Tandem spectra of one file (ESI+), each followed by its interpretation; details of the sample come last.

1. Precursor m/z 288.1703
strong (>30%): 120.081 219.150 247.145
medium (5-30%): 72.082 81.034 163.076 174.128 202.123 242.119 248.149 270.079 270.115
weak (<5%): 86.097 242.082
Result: Ion formula probably C16H22N3O2+. RT = 561 s.
Peak formulas, by exact mass: 247.145 = C14H19N2O2+; 242.119 = C15H16NO2+; 219.150 = C13H19N2O+; 202.123 = C13H16NO+; 174.128 = C12H16N+; 163.076 = C10H11O2+; 120.081 = C8H10N+; 86.097 = C5H12N+; 81.034 = C5H5O+; 72.082 = C4H10N+

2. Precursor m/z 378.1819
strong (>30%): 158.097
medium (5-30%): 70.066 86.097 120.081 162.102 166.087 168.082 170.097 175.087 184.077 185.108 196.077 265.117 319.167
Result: Likely formula C22H23N3O3 ([M+H]+, ion C22H24N3O3+). RT = 562 s.
Peak formulas, by exact mass: 196.077 = C13H10NO+; 185.108 = C12H13N2+; 184.077 = C12H10NO+; 175.087 = C10H11N2O+; 170.097 = C12H12N+; 168.082 = C12H10N+; 166.087 = C9H12NO2+; 162.102 = C9H12N3+; 158.097 = C11H12N+; 120.081 = C8H10N+; 86.097 = C5H12N+; 70.066 = C4H8N+

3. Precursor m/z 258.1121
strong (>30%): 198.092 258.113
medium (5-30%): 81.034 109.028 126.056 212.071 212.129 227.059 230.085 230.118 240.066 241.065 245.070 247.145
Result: Ion formula C15H16NO3+; adduct and structure open. RT = 565 s.
Peak formulas, by exact mass: 258.113 = C15H16NO3+ precursor; 230.118 = C14H16NO2+; 212.071 = C13H10NO2+; 198.092 = C13H12NO+; 126.056 = C6H8NO2+; 109.028 = C6H5O2+; 81.034 = C5H5O+

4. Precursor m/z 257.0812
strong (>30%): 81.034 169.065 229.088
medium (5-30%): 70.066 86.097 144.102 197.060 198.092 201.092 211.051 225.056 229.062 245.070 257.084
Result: Ion formula C15H13O4+; adduct and structure open. RT = 565 s.
Peak formulas, by exact mass: 257.084 = C15H13O4+ precursor; 229.088 = C14H13O3+; 225.056 = C14H9O3+; 201.092 = C13H13O2+; 197.060 = C13H9O2+; 169.065 = C12H9O+; 81.034 = C5H5O+

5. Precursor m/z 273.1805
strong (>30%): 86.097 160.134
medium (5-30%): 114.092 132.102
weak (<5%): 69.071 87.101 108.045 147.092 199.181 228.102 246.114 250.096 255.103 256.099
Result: Likely formula C13H24N2O4 ([M+H]+, ion C13H25N2O4+). RT = 565 s.
Peak formulas, by exact mass: 160.134 = C8H18NO2+; 132.102 = C6H14NO2+; 114.092 = C6H12NO+; 108.045 = C6H6NO+; 86.097 = C5H12N+

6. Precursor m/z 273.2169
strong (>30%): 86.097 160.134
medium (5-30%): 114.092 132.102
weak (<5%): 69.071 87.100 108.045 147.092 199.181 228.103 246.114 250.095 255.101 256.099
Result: Likely formula C14H28N2O3 ([M+H]+, ion C14H29N2O3+). RT = 565 s.
Peak formulas, by exact mass: 160.134 = C8H18NO2+; 132.102 = C6H14NO2+; 114.092 = C6H12NO+; 108.045 = C6H6NO+; 86.097 = C5H12N+

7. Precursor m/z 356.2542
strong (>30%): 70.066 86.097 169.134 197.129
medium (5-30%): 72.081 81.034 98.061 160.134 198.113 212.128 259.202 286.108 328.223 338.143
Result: Likely formula C18H33N3O4 ([M+H]+, ion C18H34N3O4+). RT = 566 s.
Peak formulas, by exact mass: 259.202 = C13H27N2O3+; 212.128 = C11H18NO3+; 198.113 = C10H16NO3+; 197.129 = C10H17N2O2+; 169.134 = C9H17N2O+; 160.134 = C8H18NO2+; 98.061 = C5H8NO+; 86.097 = C5H12N+; 81.034 = C5H5O+; 72.081 = C4H10N+; 70.066 = C4H8N+

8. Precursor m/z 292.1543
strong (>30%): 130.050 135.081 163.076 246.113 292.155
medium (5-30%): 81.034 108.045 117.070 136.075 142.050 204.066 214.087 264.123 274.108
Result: Likely formula C16H21NO4 ([M+H]+, ion C16H22NO4+). RT = 566 s.
Peak formulas, by exact mass: 292.155 = C16H22NO4+ precursor; 264.123 = C14H18NO4+; 246.113 = C14H16NO3+; 214.087 = C13H12NO2+; 204.066 = C11H10NO3+; 163.076 = C10H11O2+; 142.050 = C6H8NO3+; 136.075 = C8H10NO+; 135.081 = C9H11O+; 130.050 = C5H8NO3+; 117.070 = C9H9+; 108.045 = C6H6NO+; 81.034 = C5H5O+

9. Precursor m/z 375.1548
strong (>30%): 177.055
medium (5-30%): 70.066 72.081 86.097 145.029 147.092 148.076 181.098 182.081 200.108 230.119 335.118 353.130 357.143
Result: Likely formula C19H22N2O6 ([M+H]+, ion C19H23N2O6+). RT = 566 s.
Peak formulas, by exact mass: 230.119 = C14H16NO2+; 200.108 = C13H14NO+; 182.081 = C9H12NO3+; 181.098 = C9H13N2O2+; 177.055 = C10H9O3+; 148.076 = C9H10NO+; 147.092 = C9H11N2+; 145.029 = C9H5O2+; 86.097 = C5H12N+; 72.081 = C4H10N+; 70.066 = C4H8N+

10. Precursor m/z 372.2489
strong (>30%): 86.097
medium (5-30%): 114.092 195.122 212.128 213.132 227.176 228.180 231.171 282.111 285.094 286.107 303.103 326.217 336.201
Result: Likely formula C18H33N3O5 ([M+H]+, ion C18H34N3O5+). RT = 566 s.
Peak formulas, by exact mass: 231.171 = C11H23N2O3+; 227.176 = C12H23N2O2+; 114.092 = C6H12NO+; 86.097 = C5H12N+

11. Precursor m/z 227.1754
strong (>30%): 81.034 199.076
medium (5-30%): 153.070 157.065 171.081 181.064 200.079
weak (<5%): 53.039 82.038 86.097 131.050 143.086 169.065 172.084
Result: Likely formula C12H22N2O2 ([M+H]+, ion C12H23N2O2+). Likely class: Carboxylic acids and derivatives. RT = 567 s.
Ranked candidates for C12H22N2O2 [M+H]+: Cyclo(L-leucyl-leucyl), CC(C)CC1NC(=O)C(CC(C)C)NC1=O 0.09; Cyclo-(Leu-Ile), CCC(C)C1N=C(O)C(CC(C)C)N=C1O 0.05; something else 0.86
Peak formulas, by exact mass: 81.034 = C5H5O+

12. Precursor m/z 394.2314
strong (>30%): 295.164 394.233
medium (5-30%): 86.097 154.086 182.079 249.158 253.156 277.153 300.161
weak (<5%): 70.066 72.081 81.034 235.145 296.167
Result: Likely formula C18H33N3O5 ([M+Na]+, ion C18H33N3NaO5+). RT = 567 s.
Peak formulas, by exact mass: 394.233 = C18H33N3NaO5+ precursor; 295.164 = C13H24N2NaO4+; 277.153 = C13H22N2NaO3+; 253.156 = C13H21N2O3+; 249.158 = C12H22N2NaO2+; 235.145 = C13H19N2O2+; 182.079 = C7H13NNaO3+; 154.086 = C6H13NNaO2+; 86.097 = C5H12N+; 70.066 = C4H8N+

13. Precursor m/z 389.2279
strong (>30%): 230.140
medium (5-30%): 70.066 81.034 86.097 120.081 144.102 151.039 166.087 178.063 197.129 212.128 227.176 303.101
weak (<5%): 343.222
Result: Likely formula C18H32N2O7 ([M+H]+, ion C18H33N2O7+). RT = 567 s.
Peak formulas, by exact mass: 230.140 = C11H20NO4+; 227.176 = C12H23N2O2+; 212.128 = C11H18NO3+; 197.129 = C10H17N2O2+; 166.087 = C9H12NO2+; 151.039 = C8H7O3+; 144.102 = C7H14NO2+; 120.081 = C8H10N+; 86.097 = C5H12N+; 81.034 = C5H5O+; 70.066 = C4H8N+

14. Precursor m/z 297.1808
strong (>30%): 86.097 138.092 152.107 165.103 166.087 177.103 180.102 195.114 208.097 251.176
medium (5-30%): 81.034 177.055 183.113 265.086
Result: Ion formula C15H25N2O4+; adduct and structure open. RT = 567 s.
Peak formulas, by exact mass: 251.176 = C14H23N2O2+; 208.097 = C11H14NO3+; 195.114 = C10H15N2O2+; 183.113 = C9H15N2O2+; 180.102 = C10H14NO2+; 177.103 = C10H13N2O+; 166.087 = C9H12NO2+; 165.103 = C9H13N2O+; 152.107 = C9H14NO+; 138.092 = C8H12NO+; 86.097 = C5H12N+; 81.034 = C5H5O+

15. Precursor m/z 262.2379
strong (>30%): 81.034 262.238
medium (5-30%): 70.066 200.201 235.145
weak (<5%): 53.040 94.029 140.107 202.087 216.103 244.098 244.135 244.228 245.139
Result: Ion formula C14H32NO3+; adduct and structure open. RT = 570 s.
Peak formulas, by exact mass: 262.238 = C14H32NO3+ precursor; 200.201 = C12H26NO+; 81.034 = C5H5O+; 70.066 = C4H8N+

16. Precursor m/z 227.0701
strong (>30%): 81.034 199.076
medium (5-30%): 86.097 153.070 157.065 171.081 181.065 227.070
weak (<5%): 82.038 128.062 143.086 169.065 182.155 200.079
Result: Precursor ion composition C14H11O3+; no structure assigned. RT = 570 s.
Peak formulas, by exact mass: 227.070 = C14H11O3+ precursor; 199.076 = C13H11O2+; 171.081 = C12H11O+; 157.065 = C11H9O+; 153.070 = C12H9+; 143.086 = C11H11+; 81.034 = C5H5O+

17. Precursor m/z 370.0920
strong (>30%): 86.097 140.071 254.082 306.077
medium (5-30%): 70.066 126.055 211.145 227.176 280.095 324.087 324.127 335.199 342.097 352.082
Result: Ion formula probably C19H16NO7+. RT = 570 s.
Peak formulas, by exact mass: 324.087 = C18H14NO5+; 306.077 = C18H12NO4+; 254.082 = C15H12NO3+; 140.071 = C7H10NO2+; 126.055 = C6H8NO2+; 70.066 = C4H8N+

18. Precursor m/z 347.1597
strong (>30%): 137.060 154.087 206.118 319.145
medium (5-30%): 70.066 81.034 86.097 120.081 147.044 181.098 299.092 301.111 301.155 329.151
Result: Ion formula C18H23N2O5+; adduct and structure open. RT = 571 s.
Peak formulas, by exact mass: 329.151 = C18H21N2O4+; 206.118 = C12H16NO2+; 181.098 = C9H13N2O2+; 154.087 = C8H12NO2+; 147.044 = C9H7O2+; 137.060 = C8H9O2+; 120.081 = C8H10N+; 86.097 = C5H12N+; 81.034 = C5H5O+; 70.066 = C4H8N+

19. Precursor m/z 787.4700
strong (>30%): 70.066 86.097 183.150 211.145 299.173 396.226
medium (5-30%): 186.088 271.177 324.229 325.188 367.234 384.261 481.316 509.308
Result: Likely formula C39H62N8O9 ([M+H]+, ion C39H63N8O9+). RT = 572 s.
Peak formulas, by exact mass: 367.234 = C17H35O8+; 324.229 = C17H30N3O3+; 299.173 = C13H23N4O4+; 271.177 = C12H23N4O3+; 211.145 = C11H19N2O2+; 186.088 = C7H12N3O3+; 183.150 = C10H19N2O+; 86.097 = C5H12N+; 70.066 = C4H8N+

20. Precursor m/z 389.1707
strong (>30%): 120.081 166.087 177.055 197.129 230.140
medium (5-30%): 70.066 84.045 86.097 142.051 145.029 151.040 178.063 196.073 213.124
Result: Ion formula C20H25N2O6+; adduct and structure open. RT = 572 s.
Peak formulas, by exact mass: 230.140 = C11H20NO4+; 213.124 = C10H17N2O3+; 197.129 = C10H17N2O2+; 178.063 = C10H10O3+•; 177.055 = C10H9O3+; 166.087 = C9H12NO2+; 151.040 = C8H7O3+; 145.029 = C9H5O2+; 142.051 = C6H8NO3+; 120.081 = C8H10N+; 86.097 = C5H12N+; 84.045 = C4H6NO+; 70.066 = C4H8N+

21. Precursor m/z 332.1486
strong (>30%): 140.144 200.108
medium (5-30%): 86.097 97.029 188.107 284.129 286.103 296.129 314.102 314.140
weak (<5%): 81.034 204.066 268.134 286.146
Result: Ion formula C18H22NO5+; adduct and structure open. RT = 572 s.
Peak formulas, by exact mass: 314.140 = C18H20NO4+; 296.129 = C18H18NO3+; 286.146 = C17H20NO3+; 284.129 = C17H18NO3+; 268.134 = C17H18NO2+; 204.066 = C11H10NO3+; 200.108 = C13H14NO+; 188.107 = C12H14NO+; 97.029 = C5H5O2+; 86.097 = C5H12N+; 81.034 = C5H5O+

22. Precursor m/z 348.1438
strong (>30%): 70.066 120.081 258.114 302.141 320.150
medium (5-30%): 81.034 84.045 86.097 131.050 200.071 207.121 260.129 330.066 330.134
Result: Likely formula C18H21NO6 ([M+H]+, ion C18H22NO6+). RT = 572 s.
Peak formulas, by exact mass: 320.150 = C17H22NO5+; 302.141 = C17H20NO4+; 260.129 = C15H18NO3+; 258.114 = C15H16NO3+; 200.071 = C12H10NO2+; 131.050 = C9H7O+; 120.081 = C8H10N+; 86.097 = C5H12N+; 84.045 = C4H6NO+; 81.034 = C5H5O+; 70.066 = C4H8N+

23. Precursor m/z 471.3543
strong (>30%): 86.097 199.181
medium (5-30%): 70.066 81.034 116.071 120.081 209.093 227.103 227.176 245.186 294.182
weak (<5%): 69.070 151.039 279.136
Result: Likely formula C24H46N4O5 ([M+H]+, ion C24H47N4O5+). RT = 573 s.
Peak formulas, by exact mass: 245.186 = C12H25N2O3+; 227.176 = C12H23N2O2+; 227.103 = C10H15N2O4+; 209.093 = C10H13N2O3+; 199.181 = C11H23N2O+; 151.039 = C8H7O3+; 120.081 = C8H10N+; 116.071 = C5H10NO2+; 86.097 = C5H12N+; 81.034 = C5H5O+; 70.066 = C4H8N+; 69.070 = C5H9+

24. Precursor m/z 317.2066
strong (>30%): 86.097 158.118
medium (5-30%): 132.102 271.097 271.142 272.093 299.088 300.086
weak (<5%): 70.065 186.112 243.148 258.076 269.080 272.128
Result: Likely formula C15H28N2O5 ([M+H]+, ion C15H29N2O5+). RT = 573 s.
Peak formulas, by exact mass: 186.112 = C9H16NO3+; 158.118 = C8H16NO2+; 132.102 = C6H14NO2+; 86.097 = C5H12N+

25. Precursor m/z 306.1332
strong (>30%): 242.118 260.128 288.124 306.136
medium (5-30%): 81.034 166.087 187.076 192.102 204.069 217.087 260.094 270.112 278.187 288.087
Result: Ion formula C16H20NO5+; adduct and structure open. RT = 575 s.
Peak formulas, by exact mass: 306.136 = C16H20NO5+ precursor; 288.124 = C16H18NO4+; 260.128 = C15H18NO3+; 260.094 = C14H14NO4+; 242.118 = C15H16NO2+; 217.087 = C13H13O3+; 192.102 = C11H14NO2+; 187.076 = C12H11O2+; 166.087 = C9H12NO2+; 81.034 = C5H5O+

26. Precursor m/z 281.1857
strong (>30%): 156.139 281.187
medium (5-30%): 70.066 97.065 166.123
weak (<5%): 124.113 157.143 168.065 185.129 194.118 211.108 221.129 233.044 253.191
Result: Likely formula C15H24N2O3 ([M+H]+, ion C15H25N2O3+). RT = 578 s.
Peak formulas, by exact mass: 281.187 = C15H25N2O3+ precursor; 253.191 = C14H25N2O2+; 194.118 = C11H16NO2+; 185.129 = C9H17N2O2+; 166.123 = C10H16NO+; 156.139 = C9H18NO+; 124.113 = C8H14N+; 97.065 = C6H9O+; 70.066 = C4H8N+

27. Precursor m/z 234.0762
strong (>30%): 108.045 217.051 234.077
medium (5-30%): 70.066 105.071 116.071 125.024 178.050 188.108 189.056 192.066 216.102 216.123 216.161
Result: Ion formula C12H12NO4+; adduct and structure open. RT = 578 s.
Peak formulas, by exact mass: 234.077 = C12H12NO4+ precursor; 217.051 = C12H9O4+; 192.066 = C10H10NO3+; 189.056 = C11H9O3+; 178.050 = C9H8NO3+; 125.024 = C6H5O3+; 108.045 = C6H6NO+; 105.071 = C8H9+; 70.066 = C4H8N+

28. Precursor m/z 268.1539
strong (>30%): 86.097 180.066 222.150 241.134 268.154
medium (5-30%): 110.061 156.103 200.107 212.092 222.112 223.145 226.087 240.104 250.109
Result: Likely formula C14H21NO4 ([M+H]+, ion C14H22NO4+). RT = 578 s.
Peak formulas, by exact mass: 268.154 = C14H22NO4+ precursor; 222.150 = C13H20NO2+; 212.092 = C10H14NO4+; 200.107 = C13H14NO+; 180.066 = C9H10NO3+; 156.103 = C8H14NO2+; 110.061 = C6H8NO+; 86.097 = C5H12N+

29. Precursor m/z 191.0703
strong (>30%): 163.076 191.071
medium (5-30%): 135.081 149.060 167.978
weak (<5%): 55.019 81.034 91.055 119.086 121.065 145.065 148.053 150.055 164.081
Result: Ion formula C11H11O3+; adduct and structure open. RT = 579 s.
Peak formulas, by exact mass: 191.071 = C11H11O3+ precursor; 163.076 = C10H11O2+; 149.060 = C9H9O2+; 135.081 = C9H11O+; 91.055 = C7H7+

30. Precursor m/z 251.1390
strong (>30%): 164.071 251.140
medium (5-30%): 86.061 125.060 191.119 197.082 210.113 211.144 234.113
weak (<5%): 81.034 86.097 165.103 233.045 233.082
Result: Likely formula C13H18N2O3 ([M+H]+, ion C13H19N2O3+). RT = 580 s.
Peak formulas, by exact mass: 251.140 = C13H19N2O3+ precursor; 234.113 = C13H16NO3+; 210.113 = C11H16NO3+; 191.119 = C11H15N2O+; 165.103 = C9H13N2O+; 164.071 = C9H10NO2+; 125.060 = C7H9O2+; 86.097 = C5H12N+; 86.061 = C4H8NO+; 81.034 = C5H5O+

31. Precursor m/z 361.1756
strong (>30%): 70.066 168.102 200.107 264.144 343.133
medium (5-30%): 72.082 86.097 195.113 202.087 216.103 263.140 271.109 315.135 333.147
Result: Likely formula C19H24N2O5 ([M+H]+, ion C19H25N2O5+). Likely class: Carboxylic acids and derivatives. RT = 581 s.
Peak formulas, by exact mass: 333.147 = C17H21N2O5+; 315.135 = C17H19N2O4+; 271.109 = C15H15N2O3+; 263.140 = C14H19N2O3+; 216.103 = C13H14NO2+; 202.087 = C12H12NO2+; 200.107 = C13H14NO+; 195.113 = C10H15N2O2+; 168.102 = C9H14NO2+; 86.097 = C5H12N+; 72.082 = C4H10N+; 70.066 = C4H8N+

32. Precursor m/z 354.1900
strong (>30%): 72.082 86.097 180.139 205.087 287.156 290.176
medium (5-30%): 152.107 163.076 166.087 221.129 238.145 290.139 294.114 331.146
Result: Likely formula C18H27NO6 ([M+H]+, ion C18H28NO6+). RT = 582 s.
Peak formulas, by exact mass: 290.176 = C17H24NO3+; 290.139 = C16H20NO4+; 238.145 = C13H20NO3+; 205.087 = C12H13O3+; 180.139 = C11H18NO+; 166.087 = C9H12NO2+; 163.076 = C10H11O2+; 152.107 = C9H14NO+; 86.097 = C5H12N+; 72.082 = C4H10N+

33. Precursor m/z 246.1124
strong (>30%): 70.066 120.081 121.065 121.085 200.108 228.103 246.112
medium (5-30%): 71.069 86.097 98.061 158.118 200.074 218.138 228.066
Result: Ion formula C14H16NO3+; adduct and structure open. RT = 582 s.
Peak formulas, by exact mass: 246.112 = C14H16NO3+ precursor; 228.103 = C14H14NO2+; 200.108 = C13H14NO+; 121.065 = C8H9O+; 120.081 = C8H10N+; 98.061 = C5H8NO+; 70.066 = C4H8N+

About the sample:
Source given for the study: cereal vinegar sediment (food)
Mass spectrometer: Q Exactive HF-X
Sample: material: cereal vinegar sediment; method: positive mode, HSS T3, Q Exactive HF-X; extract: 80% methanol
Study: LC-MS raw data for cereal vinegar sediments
